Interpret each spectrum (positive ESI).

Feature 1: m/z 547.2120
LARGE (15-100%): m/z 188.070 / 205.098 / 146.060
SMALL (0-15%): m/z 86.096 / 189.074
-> No confident match or formula. RT 52 s.

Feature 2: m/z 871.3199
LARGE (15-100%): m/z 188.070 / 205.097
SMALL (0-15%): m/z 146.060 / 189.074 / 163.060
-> Not annotated. RT 53 s.

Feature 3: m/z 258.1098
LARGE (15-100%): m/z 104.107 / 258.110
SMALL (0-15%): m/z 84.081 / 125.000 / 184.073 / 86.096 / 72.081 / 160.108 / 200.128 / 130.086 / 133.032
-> Level 3: C8H21NO6P | [M]+ | Glycero-3-phosphocholine or isomer | O(CC(O)CO)P(=O)(O)OCC[N+](C)(C)C. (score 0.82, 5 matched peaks). RT 58 s.
Annotated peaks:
- 258.110 = precursor
- 184.073 = C5H15NO4P+
- 125.000 = C2H6O4P+
- 104.107 = C5H14NO+
- 86.096 = C5H12N+

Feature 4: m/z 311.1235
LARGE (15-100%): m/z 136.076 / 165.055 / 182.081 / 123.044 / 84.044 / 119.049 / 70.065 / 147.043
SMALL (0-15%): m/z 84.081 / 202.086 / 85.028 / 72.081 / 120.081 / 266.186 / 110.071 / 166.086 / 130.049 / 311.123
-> Tentative: Glutamyltyrosine (C14H18N2O6, [M+H]+), NC(CCC(O)=NC(Cc1ccc(O)cc1)C(=O)O)C(=O)O, or a close isomer. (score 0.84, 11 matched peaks). RT 60 s.
Annotated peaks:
- 311.123 = precursor
- 202.086 = C12H12NO2+
- 182.081 = C9H12NO3+
- 165.055 = C9H9O3+
- 147.043 = C9H7O2+
- 136.076 = C8H10NO+
- 130.049 = C5H8NO3+
- 123.044 = C7H7O2+
- 119.049 = C8H7O+
- 84.044 = C4H6NO+

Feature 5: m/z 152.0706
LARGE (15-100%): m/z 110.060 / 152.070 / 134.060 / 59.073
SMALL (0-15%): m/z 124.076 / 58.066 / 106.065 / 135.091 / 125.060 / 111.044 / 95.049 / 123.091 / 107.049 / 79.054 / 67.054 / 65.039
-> Ion formula C8H10NO2+; adduct and structure open. Estimated probability 1.00. RT 65 s.
Annotated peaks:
- 152.070 = precursor
- 134.060 = C8H8NO+
- 125.060 = C7H9O2+
- 124.076 = C7H10NO+
- 111.044 = C6H7O2+
- 110.060 = C6H8NO+
- 107.049 = C7H7O+
- 106.065 = C7H8N+
- 95.049 = C6H7O+
- 79.054 = C6H7+
- 67.054 = C5H7+
- 65.039 = C5H5+

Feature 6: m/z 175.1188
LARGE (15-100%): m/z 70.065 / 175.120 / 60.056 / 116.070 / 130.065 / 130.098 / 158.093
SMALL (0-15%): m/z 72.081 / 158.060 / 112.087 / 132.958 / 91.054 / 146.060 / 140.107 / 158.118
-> Level 3: C6H14N4O2 | [M+H]+ | Arginine or isomer | N=C(N)NCCCC(N)C(=O)O. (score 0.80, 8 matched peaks). RT 69 s.
Annotated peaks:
- 175.120 = precursor
- 158.093 = C6H12N3O2+
- 130.098 = C5H12N3O+
- 116.070 = C5H10NO2+
- 112.087 = C5H10N3+
- 72.081 = C4H10N+
- 70.065 = C4H8N+

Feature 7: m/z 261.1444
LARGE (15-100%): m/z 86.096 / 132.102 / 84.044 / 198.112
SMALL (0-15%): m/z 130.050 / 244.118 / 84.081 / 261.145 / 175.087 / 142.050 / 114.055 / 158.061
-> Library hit: gamma-Glutamylleucine; C11H20N2O5; [M+H]+; CC(C)CC(NC(=O)CCC(N)C(=O)O)C(=O)O. A positional isomer or stereoisomer could give the same spectrum. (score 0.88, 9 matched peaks). RT 69 s.
Annotated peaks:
- 261.145 = precursor
- 244.118 = C11H18NO5+
- 198.112 = C10H16NO3+
- 142.050 = C6H8NO3+
- 132.102 = C6H14NO2+
- 130.050 = C5H8NO3+
- 86.096 = C5H12N+
- 84.044 = C4H6NO+

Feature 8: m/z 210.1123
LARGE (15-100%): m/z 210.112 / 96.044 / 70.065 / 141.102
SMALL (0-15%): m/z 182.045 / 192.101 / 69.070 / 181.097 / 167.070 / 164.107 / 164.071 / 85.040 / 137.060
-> Ion formula C11H16NO3+; adduct and structure open. Estimated probability 0.99. RT 70 s.
Annotated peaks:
- 210.112 = precursor
- 192.101 = C11H14NO2+
- 167.070 = C9H11O3+
- 164.107 = C10H14NO+
- 164.071 = C9H10NO2+
- 137.060 = C8H9O2+
- 96.044 = C5H6NO+
- 70.065 = C4H8N+
- 69.070 = C5H9+

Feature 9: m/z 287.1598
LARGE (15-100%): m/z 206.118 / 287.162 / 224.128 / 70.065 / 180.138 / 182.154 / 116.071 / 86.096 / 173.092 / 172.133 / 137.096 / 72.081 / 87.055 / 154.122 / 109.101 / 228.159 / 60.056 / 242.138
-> Not annotated. RT 70 s.

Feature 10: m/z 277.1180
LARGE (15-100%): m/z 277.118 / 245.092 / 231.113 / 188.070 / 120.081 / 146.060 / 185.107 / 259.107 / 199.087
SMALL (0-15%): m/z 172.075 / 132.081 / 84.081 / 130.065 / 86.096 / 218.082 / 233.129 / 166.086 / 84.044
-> Likely formula C14H16N2O4 ([M+H]+, ion C14H17N2O4+). Estimated probability 0.93. RT 71 s.
Annotated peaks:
- 277.118 = precursor
- 259.107 = C14H15N2O3+
- 245.092 = C13H13N2O3+
- 233.129 = C13H17N2O2+
- 231.113 = C13H15N2O2+
- 218.082 = C12H12NO3+
- 199.087 = C12H11N2O+
- 188.070 = C11H10NO2+
- 185.107 = C12H13N2+
- 172.075 = C11H10NO+
- 166.086 = C9H12NO2+
- 146.060 = C9H8NO+
- 132.081 = C9H10N+
- 130.065 = C9H8N+
- 120.081 = C8H10N+
- 86.096 = C5H12N+
- 84.081 = C5H10N+
- 84.044 = C4H6NO+

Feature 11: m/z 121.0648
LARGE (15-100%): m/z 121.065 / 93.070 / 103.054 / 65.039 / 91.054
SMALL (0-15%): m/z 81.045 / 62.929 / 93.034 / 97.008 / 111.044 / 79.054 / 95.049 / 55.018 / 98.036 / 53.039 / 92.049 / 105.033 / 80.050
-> Ion formula C8H9O+; adduct and structure open. Estimated probability 1.00. RT 71 s.
Annotated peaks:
- 121.065 = precursor
- 105.033 = C7H5O+
- 103.054 = C8H7+
- 95.049 = C6H7O+
- 93.070 = C7H9+
- 93.034 = C6H5O+
- 91.054 = C7H7+
- 79.054 = C6H7+
- 65.039 = C5H5+
- 55.018 = C3H3O+
- 53.039 = C4H5+

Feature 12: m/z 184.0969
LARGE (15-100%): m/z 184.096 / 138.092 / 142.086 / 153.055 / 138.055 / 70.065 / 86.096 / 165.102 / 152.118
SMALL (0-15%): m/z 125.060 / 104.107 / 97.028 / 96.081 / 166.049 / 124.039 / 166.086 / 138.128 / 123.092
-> Likely formula C9H13NO3 ([M+H]+, ion C9H14NO3+). Estimated probability 0.77. RT 75 s.
Annotated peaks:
- 184.096 = precursor
- 166.086 = C9H12NO2+
- 153.055 = C8H9O3+
- 142.086 = C7H12NO2+
- 138.092 = C8H12NO+
- 138.055 = C7H8NO2+
- 125.060 = C7H9O2+
- 124.039 = C6H6NO2+
- 97.028 = C5H5O2+
- 96.081 = C6H10N+
- 86.096 = C5H12N+
- 70.065 = C4H8N+

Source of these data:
Source given for the study: C57BL/6N
Instrument: Q Exactive
Time: surgery
Method: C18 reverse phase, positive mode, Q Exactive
Latitude and longitude as deposited: 42.06 N, 87.67 W
Material: control food
Extract: methanol-water (1:1)
Dataset: ONR Primary - Stool
Accession: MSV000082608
